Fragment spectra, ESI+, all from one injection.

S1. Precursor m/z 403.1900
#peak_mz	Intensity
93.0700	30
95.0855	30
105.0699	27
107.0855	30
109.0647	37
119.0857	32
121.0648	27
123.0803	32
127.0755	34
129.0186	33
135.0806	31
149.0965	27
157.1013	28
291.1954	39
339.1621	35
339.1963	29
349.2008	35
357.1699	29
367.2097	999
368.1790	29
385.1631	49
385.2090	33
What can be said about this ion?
No annotation. RT = 6.6 min

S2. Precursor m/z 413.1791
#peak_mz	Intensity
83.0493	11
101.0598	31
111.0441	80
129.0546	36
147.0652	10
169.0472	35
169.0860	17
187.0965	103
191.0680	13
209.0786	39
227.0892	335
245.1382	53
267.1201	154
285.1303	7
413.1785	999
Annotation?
Likely formula C18H30O9 ([M+Na]+, ion C18H30NaO9+). Estimated probability 0.98. RT = 6.7 min.
Peak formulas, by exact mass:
  101.0598: C5H9O2+
  111.0441: C6H7O2+
  129.0546: C6H9O3+
  169.0472: C6H10NaO4+
  169.0860: C9H13O3+
  187.0965: C9H15O4+
  209.0786: C9H14NaO4+
  227.0892: C9H16NaO5+
  245.1382: C12H21O5+
  267.1201: C12H20NaO5+
  413.1785: C18H30NaO9+ precursor

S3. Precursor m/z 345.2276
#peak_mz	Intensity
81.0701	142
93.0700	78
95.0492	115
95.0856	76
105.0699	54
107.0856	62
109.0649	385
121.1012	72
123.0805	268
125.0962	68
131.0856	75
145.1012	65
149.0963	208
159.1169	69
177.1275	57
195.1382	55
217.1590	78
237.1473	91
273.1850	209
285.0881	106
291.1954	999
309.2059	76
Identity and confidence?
Likely formula C18H32O6 ([M+H]+, ion C18H33O6+). Estimated probability 0.97. RT = 6.5 min.
Peak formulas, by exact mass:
  81.0701: C6H9+
  93.0700: C7H9+
  95.0492: C6H7O+
  95.0856: C7H11+
  105.0699: C8H9+
  107.0856: C8H11+
  109.0649: C7H9O+
  121.1012: C9H13+
  123.0805: C8H11O+
  125.0962: C8H13O+
  131.0856: C10H11+
  145.1012: C11H13+
  149.0963: C10H13O+
  159.1169: C12H15+
  177.1275: C12H17O+
  195.1382: C12H19O2+
  217.1590: C15H21O+
  273.1850: C18H25O2+
  291.1954: C18H27O3+
  309.2059: C18H29O4+
Structure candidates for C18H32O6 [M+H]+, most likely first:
  0.08 delta14-9-PhytoF, CCC(O)C=CC(O)C1CC(O)C(CCCCCCCC(=O)O)O1
  0.05 FA 18:2+4O, CCC(O)C1CC(O)C(C=CC(O)CCCCCCCC(=O)O)O1
  0.04 delta14-10-PhytoF, CCC(O)C=CC1OC(C(O)CCCCCCCC(=O)O)CC1O
  0.83 something else

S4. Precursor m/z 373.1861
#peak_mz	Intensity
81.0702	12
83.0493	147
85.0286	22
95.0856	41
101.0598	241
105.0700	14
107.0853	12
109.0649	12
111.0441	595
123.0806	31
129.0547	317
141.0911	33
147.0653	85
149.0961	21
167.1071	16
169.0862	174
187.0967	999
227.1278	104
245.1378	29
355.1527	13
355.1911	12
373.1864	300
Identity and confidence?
The ion is C18H29O8+. Estimated probability 0.96. RT = 6.8 min.
Peak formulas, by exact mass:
  83.0493: C5H7O+
  95.0856: C7H11+
  101.0598: C5H9O2+
  111.0441: C6H7O2+
  129.0547: C6H9O3+
  147.0653: C6H11O4+
  169.0862: C9H13O3+
  187.0967: C9H15O4+
  227.1278: C12H19O4+
  373.1864: C18H29O8+ precursor

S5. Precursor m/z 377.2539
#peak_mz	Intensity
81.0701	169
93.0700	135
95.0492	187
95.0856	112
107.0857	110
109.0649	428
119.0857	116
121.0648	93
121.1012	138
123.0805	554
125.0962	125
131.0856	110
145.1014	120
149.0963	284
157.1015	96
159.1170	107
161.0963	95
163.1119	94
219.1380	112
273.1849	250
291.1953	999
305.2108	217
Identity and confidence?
Likely formula C19H36O7 ([M+H]+, ion C19H37O7+). Estimated probability 0.99. RT = 6.3 min.
Peak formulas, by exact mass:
  81.0701: C6H9+
  93.0700: C7H9+
  95.0492: C6H7O+
  95.0856: C7H11+
  107.0857: C8H11+
  109.0649: C7H9O+
  119.0857: C9H11+
  121.0648: C8H9O+
  121.1012: C9H13+
  123.0805: C8H11O+
  125.0962: C8H13O+
  131.0856: C10H11+
  145.1014: C11H13+
  149.0963: C10H13O+
  157.1015: C12H13+
  159.1170: C12H15+
  161.0963: C11H13O+
  163.1119: C11H15O+
  273.1849: C18H25O2+
  291.1953: C18H27O3+
  305.2108: C19H29O3+

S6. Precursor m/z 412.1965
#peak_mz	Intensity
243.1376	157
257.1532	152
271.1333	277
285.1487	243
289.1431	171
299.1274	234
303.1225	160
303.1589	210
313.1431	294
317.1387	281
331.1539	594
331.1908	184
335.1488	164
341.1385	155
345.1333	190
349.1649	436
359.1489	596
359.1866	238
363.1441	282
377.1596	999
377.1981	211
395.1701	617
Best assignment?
Likely formula C20H26O8 ([M+NH4]+, ion C20H30NO8+). Estimated probability 0.97. RT = 6.2 min.
Peak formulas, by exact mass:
  243.1376: C16H19O2+
  257.1532: C17H21O2+
  271.1333: C17H19O3+
  285.1487: C18H21O3+
  289.1431: C17H21O4+
  299.1274: C18H19O4+
  303.1225: C17H19O5+
  303.1589: C18H23O4+
  313.1431: C19H21O4+
  317.1387: C18H21O5+
  331.1539: C19H23O5+
  335.1488: C18H23O6+
  341.1385: C20H21O5+
  345.1333: C19H21O6+
  349.1649: C19H25O6+
  359.1489: C20H23O6+
  363.1441: C19H23O7+
  377.1596: C20H25O7+
  395.1701: C20H27O8+

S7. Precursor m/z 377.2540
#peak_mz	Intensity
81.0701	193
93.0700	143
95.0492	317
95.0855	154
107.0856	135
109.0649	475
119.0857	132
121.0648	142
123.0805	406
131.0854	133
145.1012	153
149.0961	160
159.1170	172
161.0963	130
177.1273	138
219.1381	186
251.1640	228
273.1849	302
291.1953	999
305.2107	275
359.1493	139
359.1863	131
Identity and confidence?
Likely formula C19H36O7 ([M+H]+, ion C19H37O7+). Likely class: Fatty Acyls. Estimated probability 0.97. RT = 6.6 min.
Peak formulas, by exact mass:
  81.0701: C6H9+
  93.0700: C7H9+
  95.0492: C6H7O+
  95.0855: C7H11+
  107.0856: C8H11+
  109.0649: C7H9O+
  119.0857: C9H11+
  121.0648: C8H9O+
  123.0805: C8H11O+
  131.0854: C10H11+
  145.1012: C11H13+
  149.0961: C10H13O+
  159.1170: C12H15+
  161.0963: C11H13O+
  177.1273: C12H17O+
  273.1849: C18H25O2+
  291.1953: C18H27O3+
  305.2107: C19H29O3+

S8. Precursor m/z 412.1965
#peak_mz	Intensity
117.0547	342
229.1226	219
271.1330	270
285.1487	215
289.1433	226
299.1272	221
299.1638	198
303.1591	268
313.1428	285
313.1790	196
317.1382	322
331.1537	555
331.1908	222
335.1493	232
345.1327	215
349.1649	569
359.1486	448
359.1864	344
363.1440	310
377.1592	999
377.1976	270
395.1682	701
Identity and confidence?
Likely formula C20H26O8 ([M+NH4]+, ion C20H30NO8+). Estimated probability 0.96. RT = 6.5 min.
Peak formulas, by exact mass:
  117.0547: C5H9O3+
  229.1226: C15H17O2+
  271.1330: C17H19O3+
  285.1487: C18H21O3+
  289.1433: C17H21O4+
  299.1272: C18H19O4+
  299.1638: C19H23O3+
  303.1591: C18H23O4+
  313.1428: C19H21O4+
  317.1382: C18H21O5+
  331.1537: C19H23O5+
  335.1493: C18H23O6+
  345.1327: C19H21O6+
  349.1649: C19H25O6+
  359.1486: C20H23O6+
  363.1440: C19H23O7+
  377.1592: C20H25O7+

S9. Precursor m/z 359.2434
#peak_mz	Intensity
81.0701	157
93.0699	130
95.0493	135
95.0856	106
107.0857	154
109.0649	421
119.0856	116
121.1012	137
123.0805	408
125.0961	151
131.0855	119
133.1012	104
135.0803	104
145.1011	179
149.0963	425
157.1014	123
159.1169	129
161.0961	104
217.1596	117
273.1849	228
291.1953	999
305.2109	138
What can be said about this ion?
Likely formula C19H34O6 ([M+H]+, ion C19H35O6+). Likely class: Fatty Acyls. Estimated probability 0.94. RT = 6.7 min.
Peak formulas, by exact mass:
  81.0701: C6H9+
  93.0699: C7H9+
  95.0493: C6H7O+
  95.0856: C7H11+
  107.0857: C8H11+
  109.0649: C7H9O+
  119.0856: C9H11+
  121.1012: C9H13+
  123.0805: C8H11O+
  125.0961: C8H13O+
  131.0855: C10H11+
  133.1012: C10H13+
  135.0803: C9H11O+
  145.1011: C11H13+
  149.0963: C10H13O+
  157.1014: C12H13+
  159.1169: C12H15+
  161.0961: C11H13O+
  273.1849: C18H25O2+
  291.1953: C18H27O3+
  305.2109: C19H29O3+

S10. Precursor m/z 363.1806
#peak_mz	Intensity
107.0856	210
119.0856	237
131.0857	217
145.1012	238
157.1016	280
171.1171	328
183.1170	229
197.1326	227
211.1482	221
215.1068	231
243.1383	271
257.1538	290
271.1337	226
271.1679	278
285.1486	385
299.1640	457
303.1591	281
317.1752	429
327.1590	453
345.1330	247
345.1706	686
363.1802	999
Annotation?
The ion is C20H27O6+. Estimated probability 1.00. RT = 6.4 min.
Peak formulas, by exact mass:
  107.0856: C8H11+
  119.0856: C9H11+
  131.0857: C10H11+
  145.1012: C11H13+
  157.1016: C12H13+
  171.1171: C13H15+
  183.1170: C14H15+
  197.1326: C15H17+
  211.1482: C16H19+
  215.1068: C14H15O2+
  243.1383: C16H19O2+
  257.1538: C17H21O2+
  271.1337: C17H19O3+
  285.1486: C18H21O3+
  299.1640: C19H23O3+
  303.1591: C18H23O4+
  317.1752: C19H25O4+
  327.1590: C20H23O4+
  345.1706: C20H25O5+
  363.1802: C20H27O6+ precursor

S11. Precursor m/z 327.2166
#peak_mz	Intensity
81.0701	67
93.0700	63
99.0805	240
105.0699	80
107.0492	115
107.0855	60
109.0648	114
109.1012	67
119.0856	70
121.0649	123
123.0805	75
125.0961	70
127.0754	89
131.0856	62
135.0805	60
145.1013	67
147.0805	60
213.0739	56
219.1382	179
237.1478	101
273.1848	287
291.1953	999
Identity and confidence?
Likely formula C18H30O5 ([M+H]+, ion C18H31O5+). Estimated probability 0.84. RT = 6.7 min.
Peak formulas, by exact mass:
  81.0701: C6H9+
  93.0700: C7H9+
  99.0805: C6H11O+
  105.0699: C8H9+
  107.0492: C7H7O+
  107.0855: C8H11+
  109.0648: C7H9O+
  109.1012: C8H13+
  119.0856: C9H11+
  121.0649: C8H9O+
  123.0805: C8H11O+
  125.0961: C8H13O+
  127.0754: C7H11O2+
  131.0856: C10H11+
  135.0805: C9H11O+
  145.1013: C11H13+
  147.0805: C10H11O+
  237.1478: C14H21O3+
  273.1848: C18H25O2+
  291.1953: C18H27O3+

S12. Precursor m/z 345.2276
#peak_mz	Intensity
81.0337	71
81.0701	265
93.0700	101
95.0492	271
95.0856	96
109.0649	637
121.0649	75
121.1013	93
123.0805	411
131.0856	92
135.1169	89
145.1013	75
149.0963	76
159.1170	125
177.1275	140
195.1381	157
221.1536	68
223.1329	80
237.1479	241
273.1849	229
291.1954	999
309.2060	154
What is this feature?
Likely formula C18H32O6 ([M+H]+, ion C18H33O6+). Estimated probability 0.97. RT = 6.3 min.
Peak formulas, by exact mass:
  81.0337: C5H5O+
  81.0701: C6H9+
  93.0700: C7H9+
  95.0492: C6H7O+
  95.0856: C7H11+
  109.0649: C7H9O+
  121.0649: C8H9O+
  121.1013: C9H13+
  123.0805: C8H11O+
  131.0856: C10H11+
  135.1169: C10H15+
  145.1013: C11H13+
  149.0963: C10H13O+
  159.1170: C12H15+
  177.1275: C12H17O+
  195.1381: C12H19O2+
  273.1849: C18H25O2+
  291.1954: C18H27O3+
  309.2060: C18H29O4+
Structure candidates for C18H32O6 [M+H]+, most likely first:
  0.08 delta14-9-PhytoF, CCC(O)C=CC(O)C1CC(O)C(CCCCCCCC(=O)O)O1
  0.05 FA 18:2+4O, CCC(O)C1CC(O)C(C=CC(O)CCCCCCCC(=O)O)O1
  0.04 delta14-10-PhytoF, CCC(O)C=CC1OC(C(O)CCCCCCCC(=O)O)CC1O
  0.83 something else

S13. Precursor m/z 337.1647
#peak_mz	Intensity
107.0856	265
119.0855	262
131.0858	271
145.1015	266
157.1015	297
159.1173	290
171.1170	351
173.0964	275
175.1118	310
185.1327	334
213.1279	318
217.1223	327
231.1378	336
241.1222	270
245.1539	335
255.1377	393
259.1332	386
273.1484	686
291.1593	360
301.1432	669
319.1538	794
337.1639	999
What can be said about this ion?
The ion is C18H25O6+. Estimated probability 1.00. RT = 6.3 min.
Peak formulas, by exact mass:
  107.0856: C8H11+
  119.0855: C9H11+
  131.0858: C10H11+
  145.1015: C11H13+
  157.1015: C12H13+
  159.1173: C12H15+
  171.1170: C13H15+
  173.0964: C12H13O+
  175.1118: C12H15O+
  185.1327: C14H17+
  213.1279: C15H17O+
  217.1223: C14H17O2+
  231.1378: C15H19O2+
  241.1222: C16H17O2+
  245.1539: C16H21O2+
  255.1377: C17H19O2+
  259.1332: C16H19O3+
  273.1484: C17H21O3+
  291.1593: C17H23O4+
  301.1432: C18H21O4+
  319.1538: C18H23O5+
  337.1639: C18H25O6+ precursor

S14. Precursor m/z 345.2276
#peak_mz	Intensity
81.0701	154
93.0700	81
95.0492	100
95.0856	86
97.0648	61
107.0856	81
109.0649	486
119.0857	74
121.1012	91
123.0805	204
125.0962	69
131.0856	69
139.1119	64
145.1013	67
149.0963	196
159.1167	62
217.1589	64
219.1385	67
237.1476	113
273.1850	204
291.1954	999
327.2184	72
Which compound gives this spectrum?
Likely formula C18H32O6 ([M+H]+, ion C18H33O6+). Estimated probability 0.85. RT = 6.8 min.
Peak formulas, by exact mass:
  81.0701: C6H9+
  93.0700: C7H9+
  95.0492: C6H7O+
  95.0856: C7H11+
  97.0648: C6H9O+
  107.0856: C8H11+
  109.0649: C7H9O+
  119.0857: C9H11+
  121.1012: C9H13+
  123.0805: C8H11O+
  125.0962: C8H13O+
  131.0856: C10H11+
  139.1119: C9H15O+
  145.1013: C11H13+
  149.0963: C10H13O+
  159.1167: C12H15+
  217.1589: C15H21O+
  273.1850: C18H25O2+
  291.1954: C18H27O3+
Structure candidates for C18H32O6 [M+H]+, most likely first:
  0.07 delta14-10-PhytoF, CCC(O)C=CC1OC(C(O)CCCCCCCC(=O)O)CC1O
  0.06 FA 18:2+4O, CCC(O)C1CC(O)C(C=CC(O)CCCCCCCC(=O)O)O1
  0.04 delta10-13-PhytoF, CCC1OC(C(O)C=CC(O)CCCCCCCC(=O)O)CC1O
  0.04 delta14-9-PhytoF, CCC(O)C=CC(O)C1CC(O)C(CCCCCCCC(=O)O)O1
  0.79 something else

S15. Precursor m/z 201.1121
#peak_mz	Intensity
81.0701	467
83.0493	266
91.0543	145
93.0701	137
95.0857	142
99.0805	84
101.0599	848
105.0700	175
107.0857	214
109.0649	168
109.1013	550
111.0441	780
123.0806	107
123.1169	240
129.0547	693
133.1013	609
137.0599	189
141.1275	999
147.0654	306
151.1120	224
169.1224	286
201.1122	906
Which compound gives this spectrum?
Ion formula probably C10H17O4+. Estimated probability 0.82. RT = 6.7 min.
Peak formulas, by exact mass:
  81.0701: C6H9+
  83.0493: C5H7O+
  91.0543: C7H7+
  93.0701: C7H9+
  95.0857: C7H11+
  99.0805: C6H11O+
  101.0599: C5H9O2+
  105.0700: C8H9+
  107.0857: C8H11+
  109.0649: C7H9O+
  109.1013: C8H13+
  111.0441: C6H7O2+
  123.0806: C8H11O+
  123.1169: C9H15+
  129.0547: C6H9O3+
  137.0599: C8H9O2+
  147.0654: C6H11O4+
  201.1122: C10H17O4+ precursor

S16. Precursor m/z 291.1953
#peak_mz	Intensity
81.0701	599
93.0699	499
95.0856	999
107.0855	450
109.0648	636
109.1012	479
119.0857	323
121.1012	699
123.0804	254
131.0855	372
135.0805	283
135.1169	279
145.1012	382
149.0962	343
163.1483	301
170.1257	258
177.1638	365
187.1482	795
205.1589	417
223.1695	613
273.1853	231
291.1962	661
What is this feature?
The ion is C18H27O3+. Estimated probability 0.99. RT = 6.3 min.
Peak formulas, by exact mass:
  81.0701: C6H9+
  93.0699: C7H9+
  95.0856: C7H11+
  107.0855: C8H11+
  109.0648: C7H9O+
  109.1012: C8H13+
  119.0857: C9H11+
  121.1012: C9H13+
  123.0804: C8H11O+
  131.0855: C10H11+
  135.0805: C9H11O+
  135.1169: C10H15+
  145.1012: C11H13+
  149.0962: C10H13O+
  163.1483: C12H19+
  177.1638: C13H21+
  187.1482: C14H19+
  205.1589: C14H21O+
  223.1695: C14H23O2+
  273.1853: C18H25O2+
  291.1962: C18H27O3+ precursor

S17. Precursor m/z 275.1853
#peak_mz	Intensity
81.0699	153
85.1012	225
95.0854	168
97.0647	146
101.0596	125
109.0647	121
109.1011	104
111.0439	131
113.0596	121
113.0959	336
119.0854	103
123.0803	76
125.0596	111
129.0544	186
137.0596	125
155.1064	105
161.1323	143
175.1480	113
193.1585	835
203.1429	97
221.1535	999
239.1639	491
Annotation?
Likely formula C14H26O5 ([M+H]+, ion C14H27O5+). Estimated probability 0.99. RT = 6.5 min.
Peak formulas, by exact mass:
  81.0699: C6H9+
  85.1012: C6H13+
  95.0854: C7H11+
  97.0647: C6H9O+
  101.0596: C5H9O2+
  109.0647: C7H9O+
  109.1011: C8H13+
  111.0439: C6H7O2+
  113.0596: C6H9O2+
  113.0959: C7H13O+
  119.0854: C9H11+
  123.0803: C8H11O+
  125.0596: C7H9O2+
  129.0544: C6H9O3+
  137.0596: C8H9O2+
  155.1064: C9H15O2+
  161.1323: C12H17+
  175.1480: C13H19+
  193.1585: C13H21O+
  203.1429: C14H19O+
  221.1535: C14H21O2+
  239.1639: C14H23O3+

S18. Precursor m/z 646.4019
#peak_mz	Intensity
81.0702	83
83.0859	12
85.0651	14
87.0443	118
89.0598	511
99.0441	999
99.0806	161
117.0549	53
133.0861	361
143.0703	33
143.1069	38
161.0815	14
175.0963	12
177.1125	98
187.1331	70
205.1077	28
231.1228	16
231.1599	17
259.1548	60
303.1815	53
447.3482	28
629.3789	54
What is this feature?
Likely formula C29H56O14 ([M+NH4]+, ion C29H60NO14+). Likely class: Carboxylic acids and derivatives. Estimated probability 0.99. RT = 6.7 min.
Peak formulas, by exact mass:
  81.0702: C6H9+
  87.0443: C4H7O2+
  89.0598: C4H9O2+
  99.0441: C5H7O2+
  99.0806: C6H11O+
  117.0549: C5H9O3+
  133.0861: C6H13O3+
  177.1125: C8H17O4+
  187.1331: C10H19O3+
  259.1548: C13H23O5+
  303.1815: C15H27O6+
Structure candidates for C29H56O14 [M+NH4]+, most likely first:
  0.21 C#CCOCCOCCOCCOCCOCCOCCOCCOCCOCCOCCOCCOCCOCCO
  0.79 something else

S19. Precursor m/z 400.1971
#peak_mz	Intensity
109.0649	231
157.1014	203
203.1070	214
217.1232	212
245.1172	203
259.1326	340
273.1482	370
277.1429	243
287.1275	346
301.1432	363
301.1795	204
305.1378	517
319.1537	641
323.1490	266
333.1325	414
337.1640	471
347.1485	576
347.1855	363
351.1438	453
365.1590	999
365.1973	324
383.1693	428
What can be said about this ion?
Likely formula C19H26O8 ([M+NH4]+, ion C19H30NO8+). Estimated probability 0.96. RT = 6.5 min.
Peak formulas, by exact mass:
  109.0649: C7H9O+
  157.1014: C12H13+
  203.1070: C13H15O2+
  217.1232: C14H17O2+
  259.1326: C16H19O3+
  273.1482: C17H21O3+
  277.1429: C16H21O4+
  287.1275: C17H19O4+
  301.1432: C18H21O4+
  305.1378: C17H21O5+
  319.1537: C18H23O5+
  323.1490: C17H23O6+
  333.1325: C18H21O6+
  337.1640: C18H25O6+
  347.1485: C19H23O6+
  351.1438: C18H23O7+
  365.1590: C19H25O7+
  383.1693: C19H27O8+

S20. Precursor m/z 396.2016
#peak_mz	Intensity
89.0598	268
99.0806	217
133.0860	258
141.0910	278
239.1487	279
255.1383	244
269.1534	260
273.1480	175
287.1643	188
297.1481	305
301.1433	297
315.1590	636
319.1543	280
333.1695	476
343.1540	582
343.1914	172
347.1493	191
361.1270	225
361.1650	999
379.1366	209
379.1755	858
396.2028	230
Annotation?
Likely formula C20H26O7 ([M+NH4]+, ion C20H30NO7+). Estimated probability 0.96. RT = 6.5 min.
Peak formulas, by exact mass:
  89.0598: C4H9O2+
  99.0806: C6H11O+
  133.0860: C6H13O3+
  141.0910: C8H13O2+
  239.1487: C10H23O6+
  255.1383: C17H19O2+
  269.1534: C18H21O2+
  273.1480: C17H21O3+
  287.1643: C18H23O3+
  297.1481: C19H21O3+
  301.1433: C18H21O4+
  315.1590: C19H23O4+
  319.1543: C18H23O5+
  333.1695: C19H25O5+
  343.1540: C20H23O5+
  347.1493: C19H23O6+
  361.1650: C20H25O6+
  379.1755: C20H27O7+
  396.2028: C20H30NO7+ precursor

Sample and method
Source given for the study: environmental samples
Instrument: Q Exactive
Preparation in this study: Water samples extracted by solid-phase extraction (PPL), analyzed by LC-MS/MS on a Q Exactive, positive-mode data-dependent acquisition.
Setting: coral reef, Moorea
Extract: solid-phase extraction (PPL)
Material: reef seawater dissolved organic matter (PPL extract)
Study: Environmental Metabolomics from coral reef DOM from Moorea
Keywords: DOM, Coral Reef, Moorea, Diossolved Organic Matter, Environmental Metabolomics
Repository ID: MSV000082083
